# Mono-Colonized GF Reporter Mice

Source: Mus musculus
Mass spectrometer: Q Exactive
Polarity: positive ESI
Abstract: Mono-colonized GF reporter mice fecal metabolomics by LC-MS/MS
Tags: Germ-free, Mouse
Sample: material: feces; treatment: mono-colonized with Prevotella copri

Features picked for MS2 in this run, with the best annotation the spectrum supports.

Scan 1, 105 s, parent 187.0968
Main peaks: m/z 55.9349,81.0701 [C6H9+],83.0493 [C5H7O+],109.0650 [C7H9O+ (C2H6O3 lost)],111.0443 [C6H7O2+ (C3H8O2 lost)],123.0807,127.0757 [C7H11O2+ (C2H4O2 lost)],163.9403,171.0654 [C8H11O4+ (CH4 lost)]
Other peaks: m/z 90.9479,97.0651 [C6H9O+ (C3H6O3 lost)],99.0808 [C6H11O+ (C3H4O3 lost)],105.9351,110.0686,123.9459,128.9511,135.0444 [C8H7O2+ (CH8O2 lost)],153.0548 [C8H9O3+ (CH6O lost)]
Result: Ion formula C9H15O4+; adduct and structure open. Confidence 0.96.

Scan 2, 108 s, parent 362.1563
Main peaks: m/z 70.0291 [C3H4NO+],86.0966 [C5H12N+],88.0394 [C3H6NO2+],130.0502 [C5H8NO3+],132.1022 [C6H14NO2+],157.0607 [C6H9N2O3+],158.0449 [C6H8NO4+],185.0562 [C7H9N2O4+],201.1234 [C9H17N2O3+],203.0670 [C7H11N2O5+],231.0612 [C8H11N2O6+],247.1290 [C10H19N2O5+],298.1394 [C13H20N3O5+ (CH2O2 + H2O lost)]
Other peaks: m/z 74.0240 [C2H4NO2+],74.0968 [C4H12N+],155.1181 [C8H15N2O+],183.1133 [C9H15N2O2+],229.1185 [C10H17N2O4+]
Result: Likely formula C14H23N3O8 ([M+H]+, ion C14H24N3O8+). Confidence 0.96.
Ranked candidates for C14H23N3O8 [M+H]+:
Asp-Asp-Ile, CCC(C)C(NC(=O)C(CC(=O)O)NC(=O)C(N)CC(=O)O)C(=O)O (12%)
Asp-Asp-Leu, CC(C)CC(NC(=O)C(CC(=O)O)NC(=O)C(N)CC(=O)O)C(=O)O (11%)
none of these (77%)

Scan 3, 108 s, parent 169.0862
Main peaks: m/z 81.0701 [C6H9+ (C3H4O3 lost)],109.0650 [C7H9O+ (C2H4O2 lost)],111.0442 [C6H7O2+ (C3H6O lost)],123.0807,125.0600 [C7H9O2+ (C2H4O lost)],153.0548 [C8H9O3+ (CH4 lost)]
Other peaks: m/z 79.0544 [C6H7+ (C3H6O3 lost)],110.0683,124.0841,127.0757,135.0444 [C8H7O2+ (CH6O lost)],141.0915,169.0862 [precursor]
Result: Ion formula C9H13O3+; adduct and structure open. Confidence 1.00.

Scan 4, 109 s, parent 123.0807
Main peaks: m/z 95.0856 [C7H11+ (CO lost)],123.0807
Other peaks: m/z 56.9653,67.0546 [C5H7+ (C3H4O lost)],68.0497,79.0181 [C5H3O+ (C3H8 lost)],79.0545 [C6H7+ (C2H4O lost)],81.0701 [C6H9+ (C2H2O lost)],83.0493 [C5H7O+ (C3H4 lost)],88.0232,95.0492 [C6H7O+ (C2H4 lost)],96.0444,96.0808,97.0076,97.0650 [C6H9O+ (C2H2 lost)],100.0244,105.0701 [C8H9+ (H2O lost)],112.0396
Result: Ion formula C8H11O+; adduct and structure open. Confidence 1.00.

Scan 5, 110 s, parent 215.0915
Main peaks: m/z 81.0701 [C6H9+],95.0856 [C7H11+],97.0649 [C6H9O+],107.0857 [C8H11+],109.0650 [C7H9O+],123.0808,127.0757 [C7H11O2+ (C3H4O3 lost)],137.0602 [C8H9O2+ (C2H6O3 lost)],151.0755 [C9H11O2+ (CH2O2 + H2O lost)],155.0704 [C8H11O3+ (C2H4O2 lost)],161.0961,169.0861 [C9H13O3+ (CH2O2 lost)],179.0705 [C10H11O3+ (2 H2O lost)]
Other peaks: m/z 93.0700 [C7H9+],95.0492 [C6H7O+],111.0807 [C7H11O+],197.0816 [C10H13O4+ (H2O lost)],215.0918 [precursor]
Result: Ion formula C10H15O5+; adduct and structure open. Confidence 1.00.

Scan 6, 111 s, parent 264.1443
Main peaks: m/z 103.0391 [C4H7O3+],109.0650 [C7H9O+],123.0806,127.0756 [C7H11O2+],145.0862 [C7H13O3+],169.0861 [C9H13O3+ (C2H9NO3 lost)],170.0894,183.1019 [C10H15O3+ (CH7NO3 lost)]
Other peaks: m/z 85.0285 [C4H5O2+],99.0805 [C6H11O+],101.0599 [C5H9O2+],119.0858 [C9H11+],120.0810,121.1014,141.0914,211.0968 [C11H15O4+ (2 H2O + NH3 lost)],229.1072 [C11H17O5+ (H2O + NH3 lost)],247.1174 [C11H19O6+ (NH3 lost)]
Result: Ion formula C11H22NO6+; adduct and structure open. Confidence 0.99.

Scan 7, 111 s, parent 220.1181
Main peaks: m/z 97.0649 [C6H9O+],99.0441 [C5H7O2+],111.0805 [C7H11O+],115.0756 [C6H11O2+],121.0650 [C8H9O+ (CH9NO4 lost)],121.1013,123.0808,129.0912 [C7H13O2+ (C2H5NO3 lost)],139.0758 [C8H11O2+ (CH7NO3 lost)],149.0598 [C9H9O2+ (H9NO3 lost)],157.0861 [C8H13O3+ (CH5NO2 lost)],167.0706 [C9H11O3+ (2 H2O + NH3 lost)],167.1069,185.0813 [C9H13O4+ (H2O + NH3 lost)],185.1177,203.0918 [C9H15O5+ (NH3 lost)]
Other peaks: m/z 90.9767,186.0846
Result: Likely formula C9H14O5 ([M+NH4]+, ion C9H18NO5+). Confidence 1.00.

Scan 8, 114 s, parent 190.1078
Main peaks: m/z 85.0649 [C5H9O+],109.0650 [C7H9O+ (CH7NO3 lost)],113.0599 [C6H9O2+ (C2H7NO2 lost)],127.0756 [C7H11O2+ (CH5NO2 lost)],155.0704 [C8H11O3+ (H2O + NH3 lost)],173.0811 [C8H13O4+ (NH3 lost)]
Other peaks: m/z 81.0701,128.0789,137.0601 [C8H9O2+ (2 H2O + NH3 lost)],156.0737,174.0846
Result: Ion formula C8H16NO4+; adduct and structure open. Confidence 1.00.

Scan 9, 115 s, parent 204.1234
Main peaks: m/z 81.0700 [C6H9+],109.0650 [C7H9O+ (C2H9NO3 lost)],123.0806,141.0913 [C8H13O2+ (CH5NO2 lost)],169.0861 [C9H13O3+ (H2O + NH3 lost)]
Other peaks: m/z 110.0683,111.0442 [C6H7O2+ (C3H11NO2 lost)],127.0756 [C7H11O2+ (C2H7NO2 lost)],170.0894,187.0969
Result: Ion formula C9H18NO4+; adduct and structure open. Confidence 1.00.

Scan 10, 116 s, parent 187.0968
Main peaks: m/z 81.0700 [C6H9+],109.0650 [C7H9O+ (C2H6O3 lost)],111.0442 [C6H7O2+ (C3H8O2 lost)],123.0807
Other peaks: m/z 79.0544,99.0805,110.0683,127.0757 [C7H11O2+ (C2H4O2 lost)],141.0914 [C8H13O2+ (CH2O2 lost)],169.0861 [C9H13O3+ (H2O lost)]
Result: Ion formula C9H15O4+; adduct and structure open. Confidence 1.00.

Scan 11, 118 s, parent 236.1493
Main peaks: m/z 75.0443 [C3H7O2+],83.0858 [C6H11+],95.0856 [C7H11+],97.0649 [C6H9O+],101.0598 [C5H9O2+],109.1014 [C8H13+],111.0442 [C6H7O2+],111.0805 [C7H11O+],113.0962 [C7H13O+],117.0546 [C5H9O3+],123.0807,125.0600 [C7H9O2+],127.0757 [C7H11O2+],137.0963,155.1068 [C9H15O2+ (CH7NO3 lost)],165.0913 [C10H13O2+ (H9NO3 lost)],183.1017 [C10H15O3+ (2 H2O + NH3 lost)],201.1127 [C10H17O4+ (H2O + NH3 lost)]
Result: Likely formula C10H18O5 ([M+NH4]+, ion C10H22NO5+). Confidence 0.95.

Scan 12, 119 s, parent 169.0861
Main peaks: m/z 81.0701 [C6H9+ (C3H4O3 lost)],109.0650 [C7H9O+ (C2H4O2 lost)],111.0442 [C6H7O2+ (C3H6O lost)],123.0807
Other peaks: m/z 79.0544 [C6H7+ (C3H6O3 lost)],95.0856 [C7H11+ (C2H2O3 lost)],110.0683,111.0806 [C7H11O+ (C2H2O2 lost)],124.0840,127.0757 [C7H11O2+ (C2H2O lost)],141.0913 [C8H13O2+ (CO lost)],151.0755 [C9H11O2+ (H2O lost)],169.0861 [precursor]
Result: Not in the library, but it fragments like 4-hydroxy-3-methylbenzoic acid (Cc1cc(C(=O)O)ccc1O) offset by +16.0313 = +CH4. Formula C9H12O3, [M+H]+. The link is tentative.

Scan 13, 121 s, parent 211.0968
Main peaks: m/z 107.0857 [C8H11+],109.0650 [C7H9O+],111.0442 [C6H7O2+],123.0807,151.0755 [C9H11O2+ (C2H4O2 lost)],153.0548 [C8H9O3+ (C3H6O lost)],165.0912 [C10H13O2+ (CH2O2 lost)]
Other peaks: m/z 81.0701 [C6H9+],101.0597 [C5H9O2+],133.0650 [C9H9O+ (C2H6O3 lost)],135.0446 [C8H7O2+ (C3H8O2 lost)],135.0808 [C9H11O+ (C2H4O3 lost)],152.0788,153.0914 [C9H13O2+ (C2H2O2 lost)],154.0581,169.0863 [C9H13O3+ (C2H2O lost)],193.0866 [C11H13O3+ (H2O lost)],211.0964 [precursor]
Result: Ion formula C11H15O4+; adduct and structure open. Confidence 1.00.

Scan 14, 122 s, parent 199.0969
Main peaks: m/z 83.0493 [C5H7O+],93.0699 [C7H9+],95.0856 [C7H11+],97.0649 [C6H9O+],107.0857 [C8H11+ (C2H4O4 lost)],111.0806 [C7H11O+ (C3H4O3 lost)],113.0598 [C6H9O2+ (C4H6O2 lost)],121.0650 [C8H9O+ (C2H6O3 lost)],123.0807,125.0600 [C7H9O2+ (C3H6O2 lost)],128.9510,135.0807 [C9H11O+ (CH2O2 + H2O lost)],137.0964,139.0758 [C8H11O2+ (C2H4O2 lost)],141.0550 [C7H9O3+ (C3H6O lost)],163.0754 [C10H11O2+ (2 H2O lost)],165.0912,181.0863 [C10H13O3+ (H2O lost)]
Result: Ion formula C10H15O4+; adduct and structure open. Confidence 1.00.

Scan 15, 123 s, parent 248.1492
Main peaks: m/z 74.0967,86.0965,101.0599 [C5H9O2+],111.0442 [C6H7O2+],125.0600 [C7H9O2+],135.0444 [C8H7O2+],153.0547 [C8H9O3+ (C3H13NO2 lost)],169.0861 [C9H13O3+ (C2H9NO2 lost)],171.0653 [C8H11O4+ (C3H11NO lost)]
Other peaks: m/z 85.0285 [C4H5O2+],97.0649 [C6H9O+],109.0650 [C7H9O+],113.0599 [C6H9O2+],123.0806,172.0687,185.0812 [C9H13O4+ (C2H9NO lost)],195.0657,195.1020 [C11H15O3+ (2 H2O + NH3 lost)]
Result: Likely formula C11H18O5 ([M+NH4]+, ion C11H22NO5+). Confidence 0.92.

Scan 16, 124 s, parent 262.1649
Main peaks: m/z 83.0493 [C5H7O+],97.0649 [C6H9O+],101.0598 [C5H9O2+],109.0650 [C7H9O+],111.0442 [C6H7O2+],115.0756 [C6H11O2+],121.1014,123.0807,125.0601 [C7H9O2+],127.0756 [C7H11O2+],129.0548 [C6H9O3+],167.0705 [C9H11O3+ (C3H13NO2 lost)],169.0861 [C9H13O3+ (C3H11NO2 lost)],183.1019 [C10H15O3+ (C2H9NO2 lost)],185.0811 [C9H13O4+ (C3H11NO lost)],209.0812,209.1177 [C12H17O3+ (2 H2O + NH3 lost)],227.1278 [C12H19O4+ (H2O + NH3 lost)]
Result: Likely formula C12H20O5 ([M+NH4]+, ion C12H24NO5+). Confidence 0.94.

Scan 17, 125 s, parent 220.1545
Main peaks: m/z 83.0857 [C6H11+],97.0649 [C6H9O+],111.0806 [C7H11O+],115.0756 [C6H11O2+],121.1014,123.0807,125.0600 [C7H9O2+ (C3H13NO2 lost)],139.1121 [C9H15O+ (CH7NO3 lost)],143.0706 [C7H11O3+ (C3H11NO lost)],149.0963 [C10H13O+ (H9NO3 lost)],167.1068 [C10H15O2+ (2 H2O + NH3 lost)],185.1176 [C10H17O3+ (H2O + NH3 lost)]
Other peaks: m/z 69.0702 [C5H9+],98.0683,116.0789,129.0912 [C7H13O2+ (C3H9NO2 lost)],168.1103,203.0919
Result: Likely formula C10H18O4 ([M+NH4]+, ion C10H22NO4+). Confidence 0.98.

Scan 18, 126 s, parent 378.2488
Main peaks: m/z 55.0549 [C4H7+],70.0657,85.0288 [C4H5O2+],86.0967,95.0858 [C7H11+],97.0649 [C6H9O+],99.0442 [C5H7O2+],101.0600 [C5H9O2+],111.0808 [C7H11O+],113.0963 [C7H13O+],115.0758 [C6H11O2+],123.0807,125.0601 [C7H9O2+],137.0965,139.0757 [C8H11O2+],157.0864 [C8H13O3+],183.1019 [C10H15O3+],378.2498 [precursor]
Result: Ion formula C18H36NO7+; adduct and structure open. Confidence 0.98.

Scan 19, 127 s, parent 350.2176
Main peaks: m/z 55.0548 [C4H7+],59.0497 [C3H7O+],85.0286 [C4H5O2+],95.0856 [C7H11+],97.0649 [C6H9O+],99.0442 [C5H7O2+],101.0599 [C5H9O2+],111.0806 [C7H11O+],113.0963 [C7H13O+],115.0757 [C6H11O2+],120.0811,123.0807,125.0600 [C7H9O2+],137.0965,139.0758 [C8H11O2+],157.0860 [C8H13O3+],166.0866 [C9H12NO2+],183.1020 [C10H15O3+]
Result: Likely formula C16H28O7 ([M+NH4]+, ion C16H32NO7+). Confidence 0.96.

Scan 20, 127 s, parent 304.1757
Main peaks: m/z 97.0650 [C6H9O+],101.0599 [C5H9O2+],103.0391 [C4H7O3+],109.0650 [C7H9O+],111.0443 [C6H7O2+],121.1015,123.0807,125.0600 [C7H9O2+],127.0757 [C7H11O2+],139.1122 [C9H15O+],165.0912 [C10H13O2+],167.1069 [C10H15O2+],169.0861 [C9H13O3+],183.1021 [C10H15O3+],185.0813 [C9H13O4+],185.1177 [C10H17O3+],269.1386 [C14H21O5+ (H2O + NH3 lost)],287.1490 [C14H23O6+ (NH3 lost)]
Result: Ion formula C14H26NO6+; adduct and structure open. Confidence 1.00.
